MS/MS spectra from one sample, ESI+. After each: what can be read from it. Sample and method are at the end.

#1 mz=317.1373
high, over 50%:
281.116 [C18H17O3+]
mid, 10 to 50%:
133.064 [C9H9O+], 107.048 [C7H7O+], 282.118, 205.086 [C12H13O3+], 161.060 [C10H9O2+], 179.070 [C10H11O3+]
low, up to 10%:
187.074 [C12H11O2+], 263.106 [C18H15O2+], 145.062, 239.110, 149.059 [C9H9O2+], 299.121, 315.193, 299.198, 123.045, 162.060, 116.073, 299.150, 315.145, 269.189, 134.066, 307.106, 235.137, 100.067, 108.054, 159.075, 105.067
Assignment: Ion C18H21O5+, likely [M+H]+ of C18H20O5; structure open. Eluted at 2.8 min.

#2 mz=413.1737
high, over 50%:
283.109 [C13H19N2O3S+]
mid, 10 to 50%:
395.162 [C19H27N2O5S+], 206.080 [C11H12NO3+], 149.073 [C5H13N2OS+], 159.059 [C6H11N2OS+], 411.234
low, up to 10%:
132.046 [C5H10NOS+], 284.111, 396.164, 413.175 [C19H29N2O6S+ precursor], 411.174, 136.076 [C8H10NO+], 371.052, 285.103 [C16H17N2OS+], 164.066, 131.061, 307.121, 78.038, 226.089, 365.152, 207.061, 411.289, 207.092, 329.101, 397.179, 279.227, 165.072, 120.048
Assignment: Ion C19H29N2O6S+, likely [M+H]+ of C19H28N2O6S; structure open. Eluted at 2.9 min.
Chance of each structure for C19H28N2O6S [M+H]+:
- CC(C)(CO)C(O)C(=O)NCCC(=O)NCCSC(=O)Cc1ccc(O)cc1 (in silico) (0.19)
- something else (0.81)

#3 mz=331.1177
high, over 50%:
123.044 [C7H7O2+]
mid, 10 to 50%:
313.106 [C18H17O5+], 331.116 [C18H19O6+ precursor], 295.096 [C18H15O4+], 149.058 [C9H9O2+], 314.112
low, up to 10%:
311.105, 329.121, 285.110 [C17H17O4+], 131.047, 124.048, 249.091 [C17H13O2+], 329.248, 313.168, 209.084, 167.060, 329.154, 277.088, 225.087, 259.074, 233.094, 329.202, 163.039, 151.042, 250.089, 190.049, 324.666, 296.089
Assignment: Ion C18H19O6+, likely [M+H]+ of C18H18O6; structure open. Class: Furanoid lignans. Eluted at 2.9 min.
Chance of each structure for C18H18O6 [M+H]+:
- 3,4-bis[(3,4-dihydroxyphenyl)methyl]oxolan-2-one, O=C1OCC(Cc2ccc(O)c(O)c2)C1Cc1ccc(O)c(O)c1 (0.53)
- 4,4-bis[(3,4-dihydroxyphenyl)methyl]oxolan-2-one, O=C1CC(Cc2ccc(O)c(O)c2)(Cc2ccc(O)c(O)c2)CO1 (0.06)
- something else (0.41)

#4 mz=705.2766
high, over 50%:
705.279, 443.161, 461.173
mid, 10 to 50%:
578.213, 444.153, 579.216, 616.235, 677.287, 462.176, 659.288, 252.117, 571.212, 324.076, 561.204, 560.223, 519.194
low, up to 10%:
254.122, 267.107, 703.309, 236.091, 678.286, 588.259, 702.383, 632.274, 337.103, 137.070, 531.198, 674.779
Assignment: Unassigned. Eluted at 2.9 min.

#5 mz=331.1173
high, over 50%:
123.043 [C7H7O2+]
mid, 10 to 50%:
331.119 [C18H19O6+ precursor], 313.108, 295.095 [C18H15O4+], 149.059 [C9H9O2+], 314.112, 209.080 [C11H13O4+], 329.120
low, up to 10%:
124.044, 311.098, 210.081, 329.165, 313.167, 150.062, 191.067, 161.059, 231.074, 329.214, 217.105, 130.085, 285.110, 286.117, 297.142, 137.021, 280.054, 277.090, 283.097, 309.669
Assignment: Ion C18H19O6+, likely [M+H]+ of C18H18O6; structure open. Class: Furanoid lignans. Eluted at 2.9 min.
Chance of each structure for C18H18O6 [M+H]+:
- 3,4-bis[(3,4-dihydroxyphenyl)methyl]oxolan-2-one, O=C1OCC(Cc2ccc(O)c(O)c2)C1Cc1ccc(O)c(O)c1 (0.53)
- 4,4-bis[(3,4-dihydroxyphenyl)methyl]oxolan-2-one, O=C1CC(Cc2ccc(O)c(O)c2)(Cc2ccc(O)c(O)c2)CO1 (0.06)
- something else (0.41)

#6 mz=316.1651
high, over 50%:
316.165 [C17H22N3O3+ precursor]
mid, 10 to 50%:
298.154 [C17H20N3O2+], 130.065 [C9H8N+], 158.059 [C10H8NO+], 171.112 [C8H15N2O2+], 146.059 [C9H8NO+], 157.075 [C10H9N2+]
low, up to 10%:
299.157, 175.086 [C10H11N2O+], 243.149 [C15H19N2O+], 133.065, 270.163, 132.042, 134.060 [C8H8NO+], 127.037, 297.221, 155.115, 183.111 [C9H15N2O2+], 314.150, 271.157, 185.067, 195.113, 281.113, 149.058, 297.070, 97.065, 299.108, 161.060
Assignment: Level 3: C17H21N3O3 | [M+H]+ | CC(C)CC1NC(=O)C2CC3(O)c4ccccc4NC3N2C1=O or isomer. Belongs to Organoheterocyclic compounds / Indoles and derivatives. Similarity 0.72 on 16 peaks. Eluted at 3.0 min.

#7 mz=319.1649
high, over 50%:
166.086 [C9H12NO2+], 319.165 [C17H23N2O4+ precursor], 301.155 [C17H21N2O3+], 194.080 [C10H12NO3+], 148.075 [C9H10NO+]
mid, 10 to 50%:
273.158 [C16H21N2O2+], 291.171 [C16H23N2O3+], 302.157
low, up to 10%:
167.092, 134.059 [C8H8NO+], 149.079, 176.069 [C10H10NO2+], 259.141 [C15H19N2O2+], 124.074, 195.085, 120.082, 136.074, 178.086, 303.159, 126.089, 274.159, 135.066, 231.146, 138.088, 177.073, 304.115
Assignment: Ion C17H23N2O4+, likely [M+H]+ of C17H22N2O4; structure open. Eluted at 3.2 min.

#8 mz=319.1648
high, over 50%:
166.086 [C9H12NO2+], 319.166 [C17H23N2O4+ precursor], 301.155 [C17H21N2O3+], 148.076 [C9H10NO+], 194.081 [C10H12NO3+]
mid, 10 to 50%:
302.158, 291.162, 134.059 [C8H8NO+], 273.157 [C16H21N2O2+], 149.077, 317.202, 231.152, 259.143 [C15H19N2O2+], 176.070 [C10H10NO2+], 300.188
low, up to 10%:
304.114, 150.085, 167.093, 136.074 [C8H10NO+], 258.107, 274.166, 283.168, 284.165, 178.086 [C10H12NO2+], 230.118, 162.090 [C10H12NO+], 161.133 [C12H17+], 152.058
Assignment: Ion C17H23N2O4+, likely [M+H]+ of C17H22N2O4; structure open. Eluted at 3.2 min.

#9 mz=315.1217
high, over 50%:
133.063 [C9H9O+]
mid, 10 to 50%:
297.111 [C18H17O4+], 315.125 [C18H19O5+ precursor], 149.058 [C9H9O2+], 123.043 [C7H7O2+], 279.098, 145.063 [C10H9O+]
low, up to 10%:
297.075, 143.089, 134.069, 280.114, 145.099, 313.189, 177.058, 298.120, 175.073, 279.061, 125.079, 282.220, 313.086, 227.179, 155.086, 159.117, 194.084, 175.110 [C12H15O+], 107.050, 178.077, 211.126
Assignment: Ion C18H19O5+, likely [M+H]+ of C18H18O5; structure open. Eluted at 3.2 min.
Chance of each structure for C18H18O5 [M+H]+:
- 6-Hydroxyenterolactone, O=C1OCC(Cc2cccc(O)c2)C1Cc1cc(O)ccc1O (0.14)
- 5-Hydroxyenterolactone, O=C1OCC(Cc2cccc(O)c2)C1Cc1cc(O)cc(O)c1 (0.12)
- 4-Hydroxyenterolactone, O=C1OCC(Cc2cccc(O)c2)C1Cc1ccc(O)c(O)c1 (0.10)
- 2'-Hydroxyenterolactone, O=C1OCC(Cc2cccc(O)c2O)C1Cc1cccc(O)c1 (0.08)
- 2-Hydroxyenterolactone, O=C1OCC(Cc2cccc(O)c2)C1Cc1cccc(O)c1O (0.05)
- something else (0.51)

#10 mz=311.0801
high, over 50%:
311.081 [C12H15N4O4S+ precursor]
mid, 10 to 50%:
156.076 [C6H10N3O2+], 156.010 [C6H6NO2S+]
low, up to 10%:
245.102 [C12H13N4O2+], 218.021 [C6H8N3O4S+], 108.043, 154.059, 155.066, 92.049 [C6H6N+], 293.208, 157.074, 157.011, 230.079, 291.197, 236.034, 141.051, 173.056 [C6H9N2O4+], 298.060, 127.054 [C10H7+], 173.113, 246.104, 131.082, 263.198
Assignment: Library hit: Sulfadimethoxine; C12H14N4O4S; [M+H]+; COc1cc(NS(=O)(=O)c2ccc(N)cc2)nc(OC)n1. The isomer Sulfadoxine (COc1ncnc(NS(=O)(=O)c2ccc(N)cc2)c1OC) fits about as well. (Benzene and substituted derivatives). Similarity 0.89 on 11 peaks. Eluted at 3.3 min.

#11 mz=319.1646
high, over 50%:
148.075 [C9H10NO+], 194.081 [C10H12NO3+], 166.086 [C9H12NO2+], 301.154 [C17H21N2O3+]
mid, 10 to 50%:
319.166 [C17H23N2O4+ precursor], 176.069 [C10H10NO2+], 149.078, 134.064, 167.087, 291.170 [C16H23N2O3+], 195.084, 273.156, 271.205, 302.161 [C17H22N2O3+•]
low, up to 10%:
299.204, 135.066 [C5H11O4+], 220.096 [C12H14NO3+], 317.206, 257.128 [C15H17N2O2+], 259.141, 172.120, 273.222, 317.151, 136.074 [C8H10NO+], 135.116 [C10H15+], 120.082, 175.151, 303.130
Assignment: Ion C17H23N2O4+, likely [M+H]+ of C17H22N2O4; structure open. Eluted at 3.3 min.

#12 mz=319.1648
high, over 50%:
166.085 [C9H12NO2+], 301.155 [C17H21N2O3+], 319.163 [C17H23N2O4+ precursor], 148.075 [C9H10NO+], 194.080 [C10H12NO3+]
mid, 10 to 50%:
273.158 [C16H21N2O2+], 317.146, 134.060 [C8H8NO+], 299.202, 283.192, 176.070 [C10H10NO2+], 183.112 [C9H15N2O2+], 147.118, 271.148, 229.127, 291.173, 300.137
low, up to 10%:
167.094, 195.082, 299.136, 271.206, 303.195, 150.087, 256.074, 79.054 [C6H7+], 130.082, 131.047 [C9H7O+], 302.150
Assignment: Ion C17H23N2O4+, likely [M+H]+ of C17H22N2O4; structure open. Eluted at 3.4 min.
Chance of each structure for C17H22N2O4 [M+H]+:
- CCc1c(Cc2[nH]c(C(=O)O)c(C)c2CC)[nH]c(C(=O)O)c1C (0.31)
- something else (0.69)

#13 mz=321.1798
high, over 50%:
321.180 [C17H25N2O4+ precursor], 303.170 [C17H23N2O3+]
mid, 10 to 50%:
168.101 [C9H14NO2+], 196.096 [C10H14NO3+], 178.086 [C10H12NO2+], 293.186 [C16H25N2O3+], 150.090 [C9H12NO+], 136.075 [C8H10NO+], 275.175 [C16H23N2O2+], 126.089, 304.172
low, up to 10%:
108.079, 169.108, 233.162 [C14H21N2O+], 197.102, 151.100, 127.088, 83.085 [C6H11+], 261.161, 276.181, 294.190, 179.091, 319.221, 305.172, 319.170, 137.078, 277.117, 194.077
Assignment: Ion C17H25N2O4+, likely [M+H]+ of C17H24N2O4; structure open. Eluted at 3.4 min.

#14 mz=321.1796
high, over 50%:
321.179 [C17H25N2O4+ precursor], 303.170 [C17H23N2O3+]
mid, 10 to 50%:
168.102 [C9H14NO2+], 196.095 [C10H14NO3+], 150.091 [C9H12NO+], 293.186 [C16H25N2O3+], 178.087 [C10H12NO2+], 275.178, 108.079, 136.075 [C8H10NO+], 126.091 [C7H12NO+]
low, up to 10%:
304.173, 151.096, 276.177, 197.103, 304.146, 294.188, 166.081, 261.154, 83.089, 169.105, 319.164, 312.172, 300.150, 127.097, 198.102, 267.132, 137.057
Assignment: Ion C17H25N2O4+, likely [M+H]+ of C17H24N2O4; structure open. Eluted at 3.4 min.

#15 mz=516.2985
high, over 50%:
480.276 [C26H42NO5S+], 126.021 [C2H8NO3S+]
mid, 10 to 50%:
462.267 [C26H40NO4S+], 481.278, 337.252 [C24H33O+], 498.285 [C26H44NO6S+], 355.264, 161.132 [C12H17+], 147.118, 499.292 [C26H45NO6S+•]
low, up to 10%:
159.116 [C12H15+], 199.148 [C15H19+], 338.257, 208.063 [C7H14NO4S+], 213.161, 463.273, 128.017 [CH6NO6+], 175.144, 145.101 [C11H13+], 480.216, 319.236, 173.128, 482.274, 183.117 [C14H15+], 184.073, 227.182 [C14H27S+], 119.085 [C9H11+], 123.078
Assignment: taurohyocholic acid, CC(CCC(=O)NCCS(=O)(=O)O)C1CCC2C3C(O)C(O)C4CC(O)CCC4(C)C3CCC12C or a close isomer (C26H45NO7S, [M+H]+). Class: Steroids and steroid derivatives. Eluted at 3.7 min.
Chance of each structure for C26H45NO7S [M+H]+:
- taurohyocholic acid, CC(CCC(=O)NCCS(=O)(=O)O)C1CCC2C3C(O)C(O)C4CC(O)CCC4(C)C3CCC12C (0.28)
- CC(CCC(=O)NCCS(=O)(=O)O)C1CCC2C3CC(O)C4CC(O)CCC4(C)C3CC(O)C12C (0.07)
- CC(CCC(=O)NCCS(=O)(=O)O)C1CCC2C3(O)CCC4CC(O)CCC4(C)C3CC(O)C12C (0.05)
- something else (0.60)

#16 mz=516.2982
high, over 50%:
480.276 [C26H42NO5S+], 126.022 [C2H8NO3S+]
mid, 10 to 50%:
462.266 [C26H40NO4S+], 481.285, 355.264, 498.285, 337.257
low, up to 10%:
159.117 [C12H15+], 161.131 [C12H17+], 319.240 [C24H31+], 208.061 [C10H10NO4+], 184.071, 516.293 [C26H46NO7S+ precursor], 356.267, 463.269, 514.263, 499.292, 187.152, 199.144, 131.085 [C10H11+], 175.148 [C13H19+], 177.124, 147.119 [C8H19S+], 173.130, 482.276, 149.129, 300.127, 309.253
Assignment: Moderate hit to taurohyocholic acid, CC(CCC(=O)NCCS(=O)(=O)O)C1CCC2C3C(O)C(O)C4CC(O)CCC4(C)C3CCC12C; C26H45NO7S as [M+H]+. The formula is firmer than the structure. Class: Lipids and lipid-like molecules > Steroids and steroid derivatives. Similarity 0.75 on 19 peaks. Eluted at 3.7 min.

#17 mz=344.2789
high, over 50%:
308.259 [C19H34NO2+]
mid, 10 to 50%:
326.266 [C19H36NO3+], 278.246 [C18H32NO+], 309.262, 82.065 [C5H8N+], 136.112 [C9H14N+], 290.252
low, up to 10%:
273.217, 97.101 [C7H13+], 193.159, 83.085 [C6H11+], 272.228, 181.157 [C12H21O+], 83.072, 327.284, 91.055, 123.081 [C8H11O+], 157.101 [C12H13+], 274.218, 148.114, 105.070 [C8H9+], 127.111 [C8H15O+], 81.071, 126.093, 203.179, 227.139, 342.272, 112.075 [C6H10NO+]
Assignment: Composition C19H38NO4+; not identified further. Eluted at 3.8 min.

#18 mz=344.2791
high, over 50%:
308.257 [C19H34NO2+]
mid, 10 to 50%:
326.267 [C19H36NO3+], 309.261, 327.271
low, up to 10%:
290.244, 273.221 [C19H29O+], 278.248 [C18H32NO+], 82.066 [C5H8N+], 344.282, 95.085 [C7H11+], 327.226, 148.116, 93.072, 325.253, 319.200, 136.078, 327.189, 97.098, 127.111, 145.098, 166.119, 284.121, 124.075, 175.149, 342.145, 128.115, 248.148, 329.286
Assignment: Composition C19H38NO4+; not identified further. Eluted at 3.8 min.

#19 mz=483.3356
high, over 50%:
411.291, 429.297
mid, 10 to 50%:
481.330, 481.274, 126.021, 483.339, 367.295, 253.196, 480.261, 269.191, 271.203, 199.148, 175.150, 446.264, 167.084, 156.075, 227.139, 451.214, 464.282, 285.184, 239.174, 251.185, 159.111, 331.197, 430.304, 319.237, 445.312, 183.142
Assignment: Not annotated. Eluted at 3.9 min.

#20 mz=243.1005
high, over 50%:
243.101 [C15H15O3+ precursor], 123.043 [C7H7O2+], 133.064 [C9H9O+]
mid, 10 to 50%:
107.048 [C7H7O+ hydroxybenzyl]
low, up to 10%:
134.066, 149.057, 124.048, 105.067, 137.058 [C8H9O2+], 108.052, 233.201, 220.092, 225.075, 232.984, 195.072, 145.025
Assignment: Level 2: Equol | C15H14O3 | [M+H]+ | C1(c2ccc(O)cc2)COc2cc(O)ccc2C1. (Phenylpropanoids and polyketides / Isoflavonoids). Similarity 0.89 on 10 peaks. Eluted at 4.0 min.

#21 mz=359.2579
high, over 50%:
341.246 [C23H33O2+], 359.258 [C23H35O3+ precursor]
mid, 10 to 50%:
173.134, 133.105, 145.103, 171.117 [C13H15+], 214.166, 185.129, 342.250, 299.198 [C20H27O2+], 159.118, 213.165, 245.151 [C16H21O2+], 131.084 [C10H11+]
low, up to 10%:
121.101 [C9H13+], 154.933, 161.129, 357.266, 231.169, 239.177 [C18H23+], 307.238, 317.037, 135.116 [C10H15+], 173.111, 342.206, 93.067, 287.138, 120.069
Assignment: Composition C23H35O3+; not identified further. Class: Steroids and steroid derivatives. Eluted at 4.0 min.

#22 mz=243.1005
high, over 50%:
243.100 [C15H15O3+ precursor], 123.044 [C7H7O2+], 133.064 [C9H9O+]
mid, 10 to 50%:
107.049 [C7H7O+ hydroxybenzyl]
low, up to 10%:
134.070, 124.043, 137.059 [C8H9O2+], 105.070 [C8H9+], 149.056, 108.055, 133.042, 169.114, 182.156, 212.080, 169.090, 183.055, 238.101, 234.102, 173.150, 106.094, 123.019, 95.017, 131.085, 143.045, 193.105
Assignment: Level 2: Equol | C15H14O3 | [M+H]+ | Oc1ccc(C2COc3cc(O)ccc3C2)cc1 A positional isomer or stereoisomer could give the same spectrum. Class: Isoflavonoids. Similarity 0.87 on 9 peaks. Eluted at 4.0 min.

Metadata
Source: Mus musculus
MS platform: Bruker impact HD (Q-TOF)
Preparation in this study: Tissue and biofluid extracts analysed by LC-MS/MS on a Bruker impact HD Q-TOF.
Treatment: saline (vehicle control)
Material: feces
Time: embryonic day 17.5
Title: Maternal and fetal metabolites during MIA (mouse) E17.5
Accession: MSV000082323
